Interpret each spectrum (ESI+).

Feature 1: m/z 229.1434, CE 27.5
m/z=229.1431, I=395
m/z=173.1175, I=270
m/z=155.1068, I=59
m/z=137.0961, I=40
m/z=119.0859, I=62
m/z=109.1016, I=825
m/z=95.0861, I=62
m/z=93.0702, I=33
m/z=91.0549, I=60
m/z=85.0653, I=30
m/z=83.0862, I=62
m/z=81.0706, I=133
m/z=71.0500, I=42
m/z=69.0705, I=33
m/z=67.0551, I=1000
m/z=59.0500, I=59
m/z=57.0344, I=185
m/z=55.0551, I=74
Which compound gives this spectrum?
Ion C12H21O4+, likely [M+H]+ of C12H20O4; structure open.
Peak assignments: 55.0551 C4H7+; 57.0344 C3H5O+; 59.0500 C3H7O+; 67.0551 C5H7+; 71.0500 C4H7O+; 81.0706 C6H9+; 83.0862 C6H11+; 91.0549 C7H7+; 95.0861 C7H11+; 109.1016 C8H13+; 119.0859 C9H11+; 137.0961 C9H13O+ (C3H8O3 lost); 155.1068 C9H15O2+ (C3H6O2 lost); 173.1175 C9H17O3+ (C3H4O lost); 229.1431 C12H21O4+ (precursor)

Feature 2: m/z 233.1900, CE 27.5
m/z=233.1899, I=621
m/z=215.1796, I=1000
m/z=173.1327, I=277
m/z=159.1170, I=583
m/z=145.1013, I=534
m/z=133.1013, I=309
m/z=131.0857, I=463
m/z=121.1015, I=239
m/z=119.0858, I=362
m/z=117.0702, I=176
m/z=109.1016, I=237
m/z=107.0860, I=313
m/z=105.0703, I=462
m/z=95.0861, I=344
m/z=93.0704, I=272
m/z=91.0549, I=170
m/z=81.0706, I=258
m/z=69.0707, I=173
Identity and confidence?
Ion formula C16H25O+; adduct and structure open.
Peak assignments: 69.0707 C5H9+; 81.0706 C6H9+; 91.0549 C7H7+; 93.0704 C7H9+; 95.0861 C7H11+; 105.0703 C8H9+; 107.0860 C8H11+; 109.1016 C8H13+; 117.0702 C9H9+; 119.0858 C9H11+; 121.1015 C9H13+; 131.0857 C10H11+; 133.1013 C10H13+; 145.1013 C11H13+ (C5H12O lost); 159.1170 C12H15+ (C4H10O lost); 173.1327 C13H17+ (C3H8O lost); 215.1796 C16H23+ (H2O lost); 233.1899 C16H25O+ (precursor)

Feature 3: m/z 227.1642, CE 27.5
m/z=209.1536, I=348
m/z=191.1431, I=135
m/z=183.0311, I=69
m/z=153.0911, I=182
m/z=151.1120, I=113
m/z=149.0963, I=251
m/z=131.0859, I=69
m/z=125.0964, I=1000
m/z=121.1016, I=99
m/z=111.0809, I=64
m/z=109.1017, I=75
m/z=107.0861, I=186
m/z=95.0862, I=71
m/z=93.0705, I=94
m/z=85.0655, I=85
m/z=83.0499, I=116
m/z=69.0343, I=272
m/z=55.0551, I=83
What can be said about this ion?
Ion C13H23O3+, likely [M+H]+ of C13H22O3; structure open.
Peak assignments: 55.0551 C4H7+; 69.0343 C4H5O+; 83.0499 C5H7O+; 85.0655 C5H9O+; 93.0705 C7H9+; 95.0862 C7H11+; 107.0861 C8H11+; 109.1017 C8H13+; 111.0809 C7H11O+; 121.1016 C9H13+; 125.0964 C8H13O+; 131.0859 C10H11+ (C3H12O3 lost); 149.0963 C10H13O+ (C3H10O2 lost); 151.1120 C10H15O+ (C3H8O2 lost); 153.0911 C9H13O2+ (C4H10O lost); 191.1431 C13H19O+ (2 H2O lost); 209.1536 C13H21O2+ (H2O lost)

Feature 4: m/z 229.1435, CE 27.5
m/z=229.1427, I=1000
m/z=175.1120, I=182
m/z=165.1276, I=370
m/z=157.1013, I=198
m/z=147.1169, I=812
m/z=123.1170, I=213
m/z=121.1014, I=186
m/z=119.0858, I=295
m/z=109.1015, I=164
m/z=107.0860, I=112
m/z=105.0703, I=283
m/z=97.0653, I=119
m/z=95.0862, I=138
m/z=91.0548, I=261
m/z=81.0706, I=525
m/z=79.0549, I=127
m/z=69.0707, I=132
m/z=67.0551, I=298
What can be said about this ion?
C12H20O4, seen as [M+H]+: FA 12:2;O2.
Peak assignments: 67.0551 C5H7+; 69.0707 C5H9+; 79.0549 C6H7+; 81.0706 C6H9+; 91.0548 C7H7+; 95.0862 C7H11+; 97.0653 C6H9O+; 105.0703 C8H9+; 107.0860 C8H11+; 109.1015 C8H13+; 119.0858 C9H11+; 121.1014 C9H13+; 123.1170 C9H15+; 147.1169 C11H15+ (CH6O4 lost); 157.1013 C12H13+ (H8O4 lost); 165.1276 C11H17O+ (CH2O2 + H2O lost); 175.1120 C12H15O+ (3 H2O lost); 229.1427 C12H21O4+ (precursor)

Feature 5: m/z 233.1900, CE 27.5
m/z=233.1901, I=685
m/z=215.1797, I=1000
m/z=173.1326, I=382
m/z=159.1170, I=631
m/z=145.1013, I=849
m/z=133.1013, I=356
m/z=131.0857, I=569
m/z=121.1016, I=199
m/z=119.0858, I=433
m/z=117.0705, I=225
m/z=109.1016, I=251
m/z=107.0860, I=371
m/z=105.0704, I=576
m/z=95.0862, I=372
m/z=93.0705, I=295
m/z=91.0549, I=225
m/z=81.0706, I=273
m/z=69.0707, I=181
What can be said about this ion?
Ion formula C16H25O+; adduct and structure open.
Peak assignments: 69.0707 C5H9+; 81.0706 C6H9+; 91.0549 C7H7+; 93.0705 C7H9+; 95.0862 C7H11+; 105.0704 C8H9+; 107.0860 C8H11+; 109.1016 C8H13+; 117.0705 C9H9+; 119.0858 C9H11+; 121.1016 C9H13+; 131.0857 C10H11+; 133.1013 C10H13+; 145.1013 C11H13+ (C5H12O lost); 159.1170 C12H15+ (C4H10O lost); 173.1326 C13H17+ (C3H8O lost); 215.1797 C16H23+ (H2O lost); 233.1901 C16H25O+ (precursor)

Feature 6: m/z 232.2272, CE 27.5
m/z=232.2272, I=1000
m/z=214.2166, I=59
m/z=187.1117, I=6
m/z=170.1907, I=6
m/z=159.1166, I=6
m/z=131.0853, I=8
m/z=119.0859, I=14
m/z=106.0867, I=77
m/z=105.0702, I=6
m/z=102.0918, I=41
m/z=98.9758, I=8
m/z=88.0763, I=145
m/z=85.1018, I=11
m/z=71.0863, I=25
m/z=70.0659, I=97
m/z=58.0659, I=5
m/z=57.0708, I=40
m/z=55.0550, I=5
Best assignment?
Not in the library, but it fragments like Lauryldiethanolamine (CCCCCCCCCCCCN(CCO)CCO) offset by -42.0470 = -C3H6. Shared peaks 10, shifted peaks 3. So [M+H]+ of C13H29NO2. Suggests C3H6 fewer (shorter chain). Treat the relationship as a lead only.
Peak assignments: 55.0550 C4H7+; 57.0708 C4H9+; 58.0659 C3H8N+; 70.0659 C4H8N+; 71.0863 C5H11+; 85.1018 C6H13+; 88.0763 C4H10NO+; 102.0918 C5H12NO+; 106.0867 C4H12NO2+; 170.1907 C11H24N+ (C2H6O2 lost); 214.2166 C13H28NO+ (H2O lost); 232.2272 C13H30NO2+ (precursor)

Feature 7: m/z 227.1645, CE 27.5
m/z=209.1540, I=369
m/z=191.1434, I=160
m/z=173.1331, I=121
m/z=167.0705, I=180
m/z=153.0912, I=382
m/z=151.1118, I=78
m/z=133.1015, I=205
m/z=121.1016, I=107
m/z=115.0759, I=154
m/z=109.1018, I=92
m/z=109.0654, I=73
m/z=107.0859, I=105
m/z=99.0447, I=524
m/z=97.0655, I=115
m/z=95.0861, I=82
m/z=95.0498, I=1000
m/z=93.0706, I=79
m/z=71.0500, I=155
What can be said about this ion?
Ion formula C13H23O3+; adduct and structure open.
Peak assignments: 71.0500 C4H7O+; 93.0706 C7H9+; 95.0498 C6H7O+; 95.0861 C7H11+; 97.0655 C6H9O+; 99.0447 C5H7O2+; 107.0859 C8H11+; 109.0654 C7H9O+; 109.1018 C8H13+; 115.0759 C6H11O2+; 121.1016 C9H13+; 133.1015 C10H13+ (C3H10O3 lost); 151.1118 C10H15O+ (C3H8O2 lost); 153.0912 C9H13O2+ (C4H10O lost); 173.1331 C13H17+ (3 H2O lost); 191.1434 C13H19O+ (2 H2O lost); 209.1540 C13H21O2+ (H2O lost)

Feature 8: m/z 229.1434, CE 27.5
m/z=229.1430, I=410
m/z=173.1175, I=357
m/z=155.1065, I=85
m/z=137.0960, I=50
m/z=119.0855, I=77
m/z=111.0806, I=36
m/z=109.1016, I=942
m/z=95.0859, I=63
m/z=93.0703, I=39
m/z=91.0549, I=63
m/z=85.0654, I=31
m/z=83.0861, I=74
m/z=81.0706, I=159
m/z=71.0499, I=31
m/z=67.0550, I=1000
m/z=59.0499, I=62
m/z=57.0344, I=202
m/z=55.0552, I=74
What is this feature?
Ion C12H21O4+, likely [M+H]+ of C12H20O4; structure open.
Peak assignments: 55.0552 C4H7+; 57.0344 C3H5O+; 59.0499 C3H7O+; 67.0550 C5H7+; 81.0706 C6H9+; 83.0861 C6H11+; 91.0549 C7H7+; 95.0859 C7H11+; 109.1016 C8H13+; 119.0855 C9H11+; 137.0960 C9H13O+ (C3H8O3 lost); 155.1065 C9H15O2+ (C3H6O2 lost); 173.1175 C9H17O3+ (C3H4O lost); 229.1430 C12H21O4+ (precursor)

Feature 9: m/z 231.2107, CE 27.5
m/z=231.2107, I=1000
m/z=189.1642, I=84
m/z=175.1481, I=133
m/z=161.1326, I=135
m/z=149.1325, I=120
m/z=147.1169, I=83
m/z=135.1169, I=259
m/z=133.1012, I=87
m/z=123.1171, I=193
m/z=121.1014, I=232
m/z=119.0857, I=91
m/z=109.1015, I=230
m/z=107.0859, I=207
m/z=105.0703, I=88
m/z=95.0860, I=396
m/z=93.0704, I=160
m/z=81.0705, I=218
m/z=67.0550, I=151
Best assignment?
Ion formula C17H27+; adduct and structure open.
Peak assignments: 67.0550 C5H7+; 81.0705 C6H9+; 93.0704 C7H9+; 95.0860 C7H11+; 105.0703 C8H9+; 107.0859 C8H11+; 109.1015 C8H13+; 119.0857 C9H11+; 121.1014 C9H13+; 123.1171 C9H15+; 133.1012 C10H13+ (C7H14 lost); 135.1169 C10H15+ (C7H12 lost); 147.1169 C11H15+ (C6H12 lost); 149.1325 C11H17+ (C6H10 lost); 161.1326 C12H17+ (C5H10 lost); 175.1481 C13H19+ (C4H8 lost); 189.1642 C14H21+ (C3H6 lost); 231.2107 C17H27+ (precursor)
Possible structures for C17H28O [M+H-H2O]+ (probability): 0.11 OC1(C2CCC3CCCCC3C2)C2CCCCC21; 0.05 8-(cyclohepten-1-yl)spiro[4.5]decan-8-ol, OC1(C2=CCCCCC2)CCC2(CCCC2)CC1; 0.04 di(cycloocten-1-yl)methanol, OC(C1=CCCCCCC1)C1=CCCCCCC1; 0.80 something else

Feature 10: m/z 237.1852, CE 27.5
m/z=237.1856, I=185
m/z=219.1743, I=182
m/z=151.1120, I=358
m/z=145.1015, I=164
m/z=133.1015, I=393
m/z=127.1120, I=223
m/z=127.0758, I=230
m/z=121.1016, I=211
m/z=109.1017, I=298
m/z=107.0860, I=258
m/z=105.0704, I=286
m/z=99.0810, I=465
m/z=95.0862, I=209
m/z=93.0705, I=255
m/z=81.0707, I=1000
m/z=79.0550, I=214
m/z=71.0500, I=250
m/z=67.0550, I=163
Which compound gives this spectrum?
Ion formula C15H25O2+; adduct and structure open.
Peak assignments: 67.0550 C5H7+; 71.0500 C4H7O+; 79.0550 C6H7+; 81.0707 C6H9+; 93.0705 C7H9+; 95.0862 C7H11+; 99.0810 C6H11O+; 105.0704 C8H9+; 107.0860 C8H11+; 109.1017 C8H13+; 121.1016 C9H13+; 127.0758 C7H11O2+; 127.1120 C8H15O+; 133.1015 C10H13+; 151.1120 C10H15O+ (C5H10O lost); 219.1743 C15H23O+ (H2O lost); 237.1856 C15H25O2+ (precursor)

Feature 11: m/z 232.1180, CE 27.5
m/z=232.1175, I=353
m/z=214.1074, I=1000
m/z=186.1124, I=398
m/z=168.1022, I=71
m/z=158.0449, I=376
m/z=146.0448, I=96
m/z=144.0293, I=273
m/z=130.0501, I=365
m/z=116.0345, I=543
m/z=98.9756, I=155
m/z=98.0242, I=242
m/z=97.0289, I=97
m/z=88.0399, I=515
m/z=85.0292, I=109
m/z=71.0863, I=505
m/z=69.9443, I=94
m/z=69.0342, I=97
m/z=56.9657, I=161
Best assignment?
Ion C10H18NO5+, likely [M+H]+ of C10H17NO5; structure open.
Peak assignments: 69.0342 C4H5O+; 71.0863 C5H11+; 85.0292 C4H5O2+; 88.0399 C3H6NO2+; 97.0289 C5H5O2+; 98.0242 C4H4NO2+; 116.0345 C4H6NO3+; 130.0501 C5H8NO3+; 144.0293 C5H6NO4+ (C5H12O lost); 146.0448 C5H8NO4+ (C5H10O lost); 158.0449 C6H8NO4+ (C4H10O lost); 168.1022 C9H14NO2+ (CH2O2 + H2O lost); 186.1124 C9H16NO3+ (CH2O2 lost); 214.1074 C10H16NO4+ (H2O lost); 232.1175 C10H18NO5+ (precursor)

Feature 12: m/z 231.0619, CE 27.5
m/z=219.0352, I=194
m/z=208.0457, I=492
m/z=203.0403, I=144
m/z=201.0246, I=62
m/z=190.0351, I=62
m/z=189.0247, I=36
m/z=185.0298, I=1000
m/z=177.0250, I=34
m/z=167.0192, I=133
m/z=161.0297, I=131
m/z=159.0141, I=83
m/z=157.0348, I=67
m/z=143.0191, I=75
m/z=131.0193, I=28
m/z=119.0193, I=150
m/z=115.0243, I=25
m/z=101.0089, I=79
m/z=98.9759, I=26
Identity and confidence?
No confident match or formula.

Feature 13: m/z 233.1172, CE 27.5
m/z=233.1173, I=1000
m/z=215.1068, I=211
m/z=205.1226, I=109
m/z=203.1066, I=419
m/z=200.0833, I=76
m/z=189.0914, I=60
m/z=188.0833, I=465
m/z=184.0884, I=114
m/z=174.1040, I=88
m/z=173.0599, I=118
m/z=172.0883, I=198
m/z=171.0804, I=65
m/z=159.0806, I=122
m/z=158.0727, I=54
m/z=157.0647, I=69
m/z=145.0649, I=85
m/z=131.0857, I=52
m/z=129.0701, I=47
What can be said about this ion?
Ion formula C14H17O3+; adduct and structure open.
Peak assignments: 129.0701 C10H9+; 131.0857 C10H11+; 145.0649 C10H9O+ (C4H8O2 lost); 157.0647 C11H9O+ (C3H8O2 lost); 158.0727 C11H10O+•; 159.0806 C11H11O+ (C3H6O2 lost); 171.0804 C12H11O+ (C2H6O2 lost); 172.0883 C12H12O+•; 173.0599 C11H9O2+ (C3H8O lost); 174.1040 C12H14O+•; 184.0884 C13H12O+•; 188.0833 C12H12O2+•; 189.0914 C12H13O2+ (C2H4O lost); 200.0833 C13H12O2+•; 203.1066 C13H15O2+ (CH2O lost); 205.1226 C13H17O2+ (CO lost); 215.1068 C14H15O2+ (H2O lost); 233.1173 C14H17O3+ (precursor)

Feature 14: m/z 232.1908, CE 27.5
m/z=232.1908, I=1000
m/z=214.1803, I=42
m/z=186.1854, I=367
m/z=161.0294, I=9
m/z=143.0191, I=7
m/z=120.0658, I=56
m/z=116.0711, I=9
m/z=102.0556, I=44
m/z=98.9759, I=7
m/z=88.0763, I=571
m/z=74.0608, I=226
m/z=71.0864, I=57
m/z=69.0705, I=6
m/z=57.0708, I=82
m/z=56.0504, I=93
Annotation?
Ion C12H26NO3+, likely [M+H]+ of C12H25NO3; structure open. Likely class: Carboxylic acids and derivatives.
Peak assignments: 56.0504 C3H6N+; 57.0708 C4H9+; 71.0864 C5H11+; 74.0608 C3H8NO+; 88.0763 C4H10NO+; 102.0556 C4H8NO2+; 120.0658 C4H10NO3+; 186.1854 C11H24NO+ (CH2O2 lost); 214.1803 C12H24NO2+ (H2O lost); 232.1908 C12H26NO3+ (precursor)
Possible structures for C12H25NO3 [M+H]+ (probability): 0.15 CCCCCCCCN(CCO)CC(=O)O (in silico); 0.85 something else

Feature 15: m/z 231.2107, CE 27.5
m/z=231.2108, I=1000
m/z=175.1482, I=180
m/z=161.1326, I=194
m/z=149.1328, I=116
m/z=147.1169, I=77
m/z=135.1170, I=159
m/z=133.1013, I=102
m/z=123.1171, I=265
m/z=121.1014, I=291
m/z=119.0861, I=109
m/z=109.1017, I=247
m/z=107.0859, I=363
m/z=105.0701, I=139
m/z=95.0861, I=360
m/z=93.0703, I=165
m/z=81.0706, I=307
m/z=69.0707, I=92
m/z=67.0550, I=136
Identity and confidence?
Ion formula C17H27+; adduct and structure open.
Peak assignments: 67.0550 C5H7+; 69.0707 C5H9+; 81.0706 C6H9+; 93.0703 C7H9+; 95.0861 C7H11+; 105.0701 C8H9+; 107.0859 C8H11+; 109.1017 C8H13+; 119.0861 C9H11+; 121.1014 C9H13+; 123.1171 C9H15+; 133.1013 C10H13+ (C7H14 lost); 135.1170 C10H15+ (C7H12 lost); 147.1169 C11H15+ (C6H12 lost); 149.1328 C11H17+ (C6H10 lost); 161.1326 C12H17+ (C5H10 lost); 175.1482 C13H19+ (C4H8 lost); 231.2108 C17H27+ (precursor)

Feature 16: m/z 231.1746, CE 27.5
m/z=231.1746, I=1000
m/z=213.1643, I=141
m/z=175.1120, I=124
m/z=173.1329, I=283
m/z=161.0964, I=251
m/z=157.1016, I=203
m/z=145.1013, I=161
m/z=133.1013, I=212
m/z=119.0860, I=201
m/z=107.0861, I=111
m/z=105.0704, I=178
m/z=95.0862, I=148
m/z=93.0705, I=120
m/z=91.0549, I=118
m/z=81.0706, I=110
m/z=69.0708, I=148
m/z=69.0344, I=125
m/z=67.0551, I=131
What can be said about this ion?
Ion formula C16H23O+; adduct and structure open.
Peak assignments: 67.0551 C5H7+; 69.0344 C4H5O+; 69.0708 C5H9+; 81.0706 C6H9+; 91.0549 C7H7+; 93.0705 C7H9+; 95.0862 C7H11+; 105.0704 C8H9+; 107.0861 C8H11+; 119.0860 C9H11+; 133.1013 C10H13+ (C6H10O lost); 145.1013 C11H13+ (C5H10O lost); 157.1016 C12H13+ (C4H10O lost); 161.0964 C11H13O+ (C5H10 lost); 173.1329 C13H17+ (C3H6O lost); 175.1120 C12H15O+ (C4H8 lost); 213.1643 C16H21+ (H2O lost); 231.1746 C16H23O+ (precursor)

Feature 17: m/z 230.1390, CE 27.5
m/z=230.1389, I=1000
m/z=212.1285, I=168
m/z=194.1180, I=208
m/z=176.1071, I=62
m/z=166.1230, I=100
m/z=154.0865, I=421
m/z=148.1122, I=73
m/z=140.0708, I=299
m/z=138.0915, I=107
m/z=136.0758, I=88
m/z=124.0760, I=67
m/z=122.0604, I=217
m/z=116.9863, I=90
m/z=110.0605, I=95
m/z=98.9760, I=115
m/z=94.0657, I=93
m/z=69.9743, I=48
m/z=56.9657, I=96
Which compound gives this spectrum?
Ion formula C11H20NO4+; adduct and structure open.
Peak assignments: 94.0657 C6H8N+; 110.0605 C6H8NO+; 122.0604 C7H8NO+; 124.0760 C7H10NO+; 136.0758 C8H10NO+ (C3H10O3 lost); 138.0915 C8H12NO+ (C3H8O3 lost); 140.0708 C7H10NO2+ (C4H10O2 lost); 148.1122 C10H14N+ (CH6O4 lost); 154.0865 C8H12NO2+ (C3H8O2 lost); 166.1230 C10H16NO+ (CH2O2 + H2O lost); 176.1071 C11H14NO+ (3 H2O lost); 194.1180 C11H16NO2+ (2 H2O lost); 212.1285 C11H18NO3+ (H2O lost); 230.1389 C11H20NO4+ (precursor)

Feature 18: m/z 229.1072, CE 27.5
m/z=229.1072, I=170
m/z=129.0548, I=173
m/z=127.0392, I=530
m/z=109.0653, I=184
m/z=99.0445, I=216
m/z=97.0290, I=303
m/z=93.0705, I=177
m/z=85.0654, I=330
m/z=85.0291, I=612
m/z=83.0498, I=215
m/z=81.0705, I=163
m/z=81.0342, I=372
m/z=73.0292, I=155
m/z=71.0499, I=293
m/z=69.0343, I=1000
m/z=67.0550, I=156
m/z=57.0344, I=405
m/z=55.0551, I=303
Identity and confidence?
Ion formula C11H17O5+; adduct and structure open.
Peak assignments: 55.0551 C4H7+; 57.0344 C3H5O+; 67.0550 C5H7+; 69.0343 C4H5O+; 71.0499 C4H7O+; 73.0292 C3H5O2+; 81.0342 C5H5O+; 81.0705 C6H9+; 83.0498 C5H7O+; 85.0291 C4H5O2+; 85.0654 C5H9O+; 93.0705 C7H9+; 97.0290 C5H5O2+; 99.0445 C5H7O2+; 109.0653 C7H9O+; 127.0392 C6H7O3+; 129.0548 C6H9O3+; 229.1072 C11H17O5+ (precursor)

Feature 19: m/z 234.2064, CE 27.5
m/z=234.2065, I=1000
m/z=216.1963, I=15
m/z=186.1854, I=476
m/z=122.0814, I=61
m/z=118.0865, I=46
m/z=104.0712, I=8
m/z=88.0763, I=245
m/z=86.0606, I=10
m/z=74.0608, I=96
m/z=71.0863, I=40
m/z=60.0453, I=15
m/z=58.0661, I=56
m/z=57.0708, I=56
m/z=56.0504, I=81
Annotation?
Ion formula C12H28NO3+; adduct and structure open. Likely class: Organonitrogen compounds.
Peak assignments: 56.0504 C3H6N+; 57.0708 C4H9+; 58.0661 C3H8N+; 71.0863 C5H11+; 74.0608 C3H8NO+; 88.0763 C4H10NO+; 118.0865 C5H12NO2+; 122.0814 C4H12NO3+; 186.1854 C11H24NO+ (CH4O2 lost); 234.2065 C12H28NO3+ (precursor)

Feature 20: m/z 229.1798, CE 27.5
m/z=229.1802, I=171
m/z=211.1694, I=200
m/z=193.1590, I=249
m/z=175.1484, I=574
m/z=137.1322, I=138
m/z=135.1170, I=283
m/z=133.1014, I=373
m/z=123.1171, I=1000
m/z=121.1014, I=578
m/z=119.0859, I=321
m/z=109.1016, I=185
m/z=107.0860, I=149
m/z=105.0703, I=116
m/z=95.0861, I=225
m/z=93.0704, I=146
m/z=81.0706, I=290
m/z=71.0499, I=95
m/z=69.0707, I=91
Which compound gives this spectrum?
Ion formula C13H25O3+; adduct and structure open.
Peak assignments: 69.0707 C5H9+; 71.0499 C4H7O+; 81.0706 C6H9+; 93.0704 C7H9+; 95.0861 C7H11+; 105.0703 C8H9+; 107.0860 C8H11+; 109.1016 C8H13+; 119.0859 C9H11+; 121.1014 C9H13+; 123.1171 C9H15+; 133.1014 C10H13+ (C3H12O3 lost); 135.1170 C10H15+ (C3H10O3 lost); 137.1322 C10H17+ (C3H8O3 lost); 175.1484 C13H19+ (3 H2O lost); 193.1590 C13H21O+ (2 H2O lost); 211.1694 C13H23O2+ (H2O lost); 229.1802 C13H25O3+ (precursor)

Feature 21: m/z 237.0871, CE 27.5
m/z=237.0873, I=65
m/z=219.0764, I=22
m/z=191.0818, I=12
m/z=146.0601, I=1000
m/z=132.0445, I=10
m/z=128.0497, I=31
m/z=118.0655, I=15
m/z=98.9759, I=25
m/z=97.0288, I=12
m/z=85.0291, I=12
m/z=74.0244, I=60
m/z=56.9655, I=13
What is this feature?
Ion formula C11H13N2O4+; adduct and structure open.
Peak assignments: 74.0244 C2H4NO2+; 146.0601 C9H8NO+ (C2H5NO3 lost); 237.0873 C11H13N2O4+ (precursor)
Possible structures for C11H12N2O4 [M+H]+ (probability): 0.34 3-(3-hydroxy-2-oxo-2,3-dihydro-1H-indol-3-yl)-alanine, NC(CC1(O)C(=O)Nc2ccccc21)C(=O)O; 0.06 O=C(O)C(Cc1c[nH]c2ccc(O)cc12)NO; 0.04 Formylkynurenine, NC(CC(=O)c1ccccc1NC=O)C(=O)O; 0.56 something else

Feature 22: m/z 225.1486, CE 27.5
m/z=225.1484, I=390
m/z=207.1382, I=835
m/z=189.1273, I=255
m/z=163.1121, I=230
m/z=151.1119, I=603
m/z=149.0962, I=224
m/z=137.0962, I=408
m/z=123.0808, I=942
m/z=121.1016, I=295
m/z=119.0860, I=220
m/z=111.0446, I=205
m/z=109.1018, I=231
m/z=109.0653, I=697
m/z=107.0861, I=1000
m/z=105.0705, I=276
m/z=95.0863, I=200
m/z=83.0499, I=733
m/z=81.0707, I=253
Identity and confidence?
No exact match. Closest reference: FA 18:2;O3 ([M+H-2H2O]+ 293.2111), shifted by -68.0626 (-C5H8). (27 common, 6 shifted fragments) Ion formula C13H21O3+. The scaffold is a hypothesis.
Peak assignments: 81.0707 C6H9+; 83.0499 C5H7O+; 95.0863 C7H11+; 105.0705 C8H9+; 107.0861 C8H11+; 109.0653 C7H9O+; 109.1018 C8H13+; 119.0860 C9H11+; 121.1016 C9H13+; 123.0808 C8H11O+; 137.0962 C9H13O+ (C4H8O2 lost); 149.0962 C10H13O+ (C3H8O2 lost); 151.1119 C10H15O+ (C3H6O2 lost); 163.1121 C11H15O+ (C2H6O2 lost); 189.1273 C13H17O+ (2 H2O lost); 207.1382 C13H19O2+ (H2O lost); 225.1484 C13H21O3+ (precursor)

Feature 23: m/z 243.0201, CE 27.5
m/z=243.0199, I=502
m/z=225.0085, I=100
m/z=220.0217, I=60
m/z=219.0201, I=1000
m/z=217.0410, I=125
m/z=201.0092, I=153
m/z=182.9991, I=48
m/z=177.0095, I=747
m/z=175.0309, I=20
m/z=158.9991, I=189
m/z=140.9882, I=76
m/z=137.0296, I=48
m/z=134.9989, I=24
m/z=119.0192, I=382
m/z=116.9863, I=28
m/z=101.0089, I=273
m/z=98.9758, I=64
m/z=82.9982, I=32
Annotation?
Unknown.

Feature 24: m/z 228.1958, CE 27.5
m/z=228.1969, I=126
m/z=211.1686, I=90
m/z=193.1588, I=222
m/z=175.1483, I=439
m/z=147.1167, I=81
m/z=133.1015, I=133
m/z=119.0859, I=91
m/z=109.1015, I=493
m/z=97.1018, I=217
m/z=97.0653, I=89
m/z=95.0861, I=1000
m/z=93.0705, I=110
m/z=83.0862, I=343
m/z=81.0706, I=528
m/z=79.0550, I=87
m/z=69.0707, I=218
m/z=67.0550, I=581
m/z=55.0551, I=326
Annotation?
Ion formula C13H26NO2+; adduct and structure open.
Peak assignments: 55.0551 C4H7+; 67.0550 C5H7+; 69.0707 C5H9+; 79.0550 C6H7+; 81.0706 C6H9+; 83.0862 C6H11+; 93.0705 C7H9+; 95.0861 C7H11+; 97.0653 C6H9O+; 97.1018 C7H13+; 109.1015 C8H13+; 119.0859 C9H11+; 133.1015 C10H13+ (C3H13NO2 lost); 147.1167 C11H15+ (C2H11NO2 lost); 175.1483 C13H19+ (2 H2O + NH3 lost); 193.1588 C13H21O+ (H2O + NH3 lost); 228.1969 C13H26NO2+ (precursor)

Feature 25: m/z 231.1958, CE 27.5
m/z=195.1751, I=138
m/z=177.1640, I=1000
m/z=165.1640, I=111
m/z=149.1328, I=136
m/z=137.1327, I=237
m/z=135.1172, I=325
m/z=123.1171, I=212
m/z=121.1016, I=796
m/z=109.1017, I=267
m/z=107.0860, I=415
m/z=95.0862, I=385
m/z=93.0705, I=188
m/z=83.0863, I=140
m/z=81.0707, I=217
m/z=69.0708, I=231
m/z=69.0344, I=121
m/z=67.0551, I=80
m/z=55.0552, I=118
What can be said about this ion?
Ion C13H27O3+, likely [M+H]+ of C13H26O3; structure open.
Peak assignments: 55.0552 C4H7+; 67.0551 C5H7+; 69.0344 C4H5O+; 69.0708 C5H9+; 81.0707 C6H9+; 83.0863 C6H11+; 93.0705 C7H9+; 95.0862 C7H11+; 107.0860 C8H11+; 109.1017 C8H13+; 121.1016 C9H13+; 123.1171 C9H15+; 135.1172 C10H15+ (C3H12O3 lost); 137.1327 C10H17+ (C3H10O3 lost); 149.1328 C11H17+ (C2H10O3 lost); 165.1640 C12H21+ (CH6O3 lost); 177.1640 C13H21+ (3 H2O lost); 195.1751 C13H23O+ (2 H2O lost)

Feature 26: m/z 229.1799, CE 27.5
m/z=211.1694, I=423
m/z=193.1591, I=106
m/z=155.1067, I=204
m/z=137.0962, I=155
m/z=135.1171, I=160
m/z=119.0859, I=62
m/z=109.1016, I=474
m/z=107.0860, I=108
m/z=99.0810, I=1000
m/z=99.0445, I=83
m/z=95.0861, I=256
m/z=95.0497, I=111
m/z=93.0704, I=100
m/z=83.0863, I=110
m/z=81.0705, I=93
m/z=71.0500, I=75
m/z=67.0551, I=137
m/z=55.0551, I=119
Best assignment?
Ion C13H25O3+, likely [M+H]+ of C13H24O3; structure open.
Peak assignments: 55.0551 C4H7+; 67.0551 C5H7+; 71.0500 C4H7O+; 81.0705 C6H9+; 83.0863 C6H11+; 93.0704 C7H9+; 95.0497 C6H7O+; 95.0861 C7H11+; 99.0445 C5H7O2+; 99.0810 C6H11O+; 107.0860 C8H11+; 109.1016 C8H13+; 119.0859 C9H11+; 135.1171 C10H15+ (C3H10O3 lost); 155.1067 C9H15O2+ (C4H10O lost); 193.1591 C13H21O+ (2 H2O lost); 211.1694 C13H23O2+ (H2O lost)

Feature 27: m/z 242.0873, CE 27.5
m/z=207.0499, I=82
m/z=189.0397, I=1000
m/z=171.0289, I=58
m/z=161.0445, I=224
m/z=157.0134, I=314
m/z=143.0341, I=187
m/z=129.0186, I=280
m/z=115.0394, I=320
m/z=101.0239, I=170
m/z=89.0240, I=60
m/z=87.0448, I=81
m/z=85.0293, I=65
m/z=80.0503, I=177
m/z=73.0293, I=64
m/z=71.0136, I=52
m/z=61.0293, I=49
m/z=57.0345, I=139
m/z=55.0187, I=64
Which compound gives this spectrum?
Ion C7H16NO8+, likely [M+NH4]+ of C7H12O8; structure open.
Peak assignments: 55.0187 C3H3O+; 57.0345 C3H5O+; 61.0293 C2H5O2+; 71.0136 C3H3O2+; 73.0293 C3H5O2+; 85.0293 C4H5O2+; 87.0448 C4H7O2+; 89.0240 C3H5O3+; 101.0239 C4H5O3+; 115.0394 C5H7O3+; 129.0186 C5H5O4+; 143.0341 C6H7O4+ (CH9NO4 lost); 157.0134 C6H5O5+ (CH11NO3 lost); 161.0445 C6H9O5+ (CH7NO3 lost); 171.0289 C7H7O5+ (H9NO3 lost); 189.0397 C7H9O6+ (2 H2O + NH3 lost); 207.0499 C7H11O7+ (H2O + NH3 lost)
Possible structures for C7H12O8 [M+NH4]+ (probability): 0.07 2,3,5-trihydroxy-4-methoxyhexanedioic acid, COC(C(O)C(=O)O)C(O)C(O)C(=O)O; 0.04 3,4,5,6-tetrahydroxy-4-methoxyoxane-2-carboxylic acid, COC1(O)C(O)C(O)OC(C(=O)O)C1O; 0.04 3,4,5,6-tetrahydroxy-3-methoxyoxane-2-carboxylic acid, COC1(O)C(C(=O)O)OC(O)C(O)C1O; 0.03 2,3,4-trihydroxy-5-methoxyhexanedioic acid, COC(C(=O)O)C(O)C(O)C(O)C(=O)O (in silico); 0.82 something else

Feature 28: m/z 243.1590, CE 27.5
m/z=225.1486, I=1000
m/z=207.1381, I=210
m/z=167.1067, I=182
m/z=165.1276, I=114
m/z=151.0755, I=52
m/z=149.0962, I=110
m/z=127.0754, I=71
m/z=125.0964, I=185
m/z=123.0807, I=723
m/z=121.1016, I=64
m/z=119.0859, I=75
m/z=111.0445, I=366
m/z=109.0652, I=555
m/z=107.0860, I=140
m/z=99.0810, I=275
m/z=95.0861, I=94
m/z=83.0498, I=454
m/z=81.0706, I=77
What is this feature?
Ion C13H23O4+, likely [M+H]+ of C13H22O4; structure open.
Peak assignments: 81.0706 C6H9+; 83.0498 C5H7O+; 95.0861 C7H11+; 99.0810 C6H11O+; 107.0860 C8H11+; 109.0652 C7H9O+; 111.0445 C6H7O2+; 119.0859 C9H11+; 121.1016 C9H13+; 123.0807 C8H11O+; 125.0964 C8H13O+; 127.0754 C7H11O2+; 149.0962 C10H13O+ (C3H10O3 lost); 165.1276 C11H17O+ (C2H6O3 lost); 167.1067 C10H15O2+ (C3H8O2 lost); 207.1381 C13H19O2+ (2 H2O lost); 225.1486 C13H21O3+ (H2O lost)

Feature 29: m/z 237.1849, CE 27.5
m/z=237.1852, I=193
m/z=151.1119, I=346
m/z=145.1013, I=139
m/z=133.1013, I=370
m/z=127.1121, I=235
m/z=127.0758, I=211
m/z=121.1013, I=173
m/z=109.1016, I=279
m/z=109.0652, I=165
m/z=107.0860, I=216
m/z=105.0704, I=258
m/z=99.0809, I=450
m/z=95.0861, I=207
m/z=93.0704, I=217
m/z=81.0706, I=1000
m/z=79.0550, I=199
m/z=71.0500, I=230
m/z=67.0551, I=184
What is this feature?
Ion formula C15H25O2+; adduct and structure open.
Peak assignments: 67.0551 C5H7+; 71.0500 C4H7O+; 79.0550 C6H7+; 81.0706 C6H9+; 93.0704 C7H9+; 95.0861 C7H11+; 99.0809 C6H11O+; 105.0704 C8H9+; 107.0860 C8H11+; 109.0652 C7H9O+; 109.1016 C8H13+; 121.1013 C9H13+; 127.0758 C7H11O2+; 127.1121 C8H15O+; 133.1013 C10H13+; 151.1119 C10H15O+ (C5H10O lost); 237.1852 C15H25O2+ (precursor)

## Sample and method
Study organism: Camellia sinensis
Mass spectrometer: Q Exactive
Project: Reference metabolome of Camellia sinensis, several tissues, redundant spectra removed
